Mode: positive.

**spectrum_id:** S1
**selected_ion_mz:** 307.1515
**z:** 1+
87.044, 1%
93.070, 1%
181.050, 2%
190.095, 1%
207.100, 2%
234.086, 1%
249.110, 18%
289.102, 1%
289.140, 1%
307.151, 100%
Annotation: The ion is C15H24NaO5+. Estimated probability 0.94. Observed at 2.6 min.
Peak formulas, by exact mass: 87.044 C4H7O2+; 93.070 C7H9+; 181.050 C9H9O4+; 207.100 C10H16NaO3+; 249.110 C12H18NaO4+ (loss of C3H6O); 307.151 C15H24NaO5+ precursor

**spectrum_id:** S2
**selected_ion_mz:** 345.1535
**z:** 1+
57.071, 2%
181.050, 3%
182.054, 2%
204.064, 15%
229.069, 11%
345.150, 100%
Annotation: Unknown. Observed at 2.6 min.

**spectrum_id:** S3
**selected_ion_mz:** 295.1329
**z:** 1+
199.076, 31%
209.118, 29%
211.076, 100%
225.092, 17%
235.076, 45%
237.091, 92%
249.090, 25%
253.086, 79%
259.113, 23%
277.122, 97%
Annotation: The ion is C19H19O3+. Estimated probability 1.00. Observed at 2.6 min.
Peak formulas, by exact mass: 199.076 C13H11O2+ (loss of C6H8O); 211.076 C14H11O2+ (loss of C5H8O); 225.092 C15H13O2+ (loss of C4H6O); 235.076 C16H11O2+ (loss of C3H8O); 237.091 C16H13O2+ (loss of C3H6O); 253.086 C16H13O3+ (loss of C3H6); 259.113 C19H15O+ (loss of 2 H2O); 277.122 C19H17O2+ (loss of H2O)

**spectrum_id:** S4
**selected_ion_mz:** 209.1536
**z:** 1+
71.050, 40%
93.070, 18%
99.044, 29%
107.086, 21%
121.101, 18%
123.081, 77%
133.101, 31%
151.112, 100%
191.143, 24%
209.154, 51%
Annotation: The ion is C13H21O2+. Estimated probability 1.00. Observed at 2.6 min.
Peak formulas, by exact mass: 71.050 C4H7O+; 93.070 C7H9+; 99.044 C5H7O2+; 107.086 C8H11+; 121.101 C9H13+ (loss of C4H8O2); 123.081 C8H11O+ (loss of C5H10O); 133.101 C10H13+ (loss of C3H8O2); 151.112 C10H15O+ (loss of C3H6O); 191.143 C13H19O+ (loss of H2O); 209.154 C13H21O2+ precursor

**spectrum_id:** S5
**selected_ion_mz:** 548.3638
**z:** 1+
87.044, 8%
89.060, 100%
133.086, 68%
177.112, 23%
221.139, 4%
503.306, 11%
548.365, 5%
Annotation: C24H54NO12+; most likely C24H50O12 as [M+NH4]+. No structure assigned. Likely class: Organooxygen compounds. Estimated probability 0.95. Observed at 2.6 min.
Ranked candidates for C24H50O12 [M+NH4]+: CCOCCOCCOCCOCCOCCOCCOCCOCCOCCOCCOCCO (in silico): 13%; other: 87%
Peak formulas, by exact mass: 87.044 C4H7O2+; 89.060 C4H9O2+; 133.086 C6H13O3+; 177.112 C8H17O4+; 221.139 C10H21O5+; 503.306 C22H47O12+ (loss of C2H7N); 548.365 C24H54NO12+ precursor

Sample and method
Species: Homo sapiens
Mass spectrometer: Q Exactive
This injection: material: feces swab; treatment: bacteriophage therapy with antibiotics; extract: ethanol-water (9:1); time: day 19; clinical group: Staphylococcus aureus device infection; method: C18 reverse phase, positive ESI, Q Exactive
Study: Bacteriophage
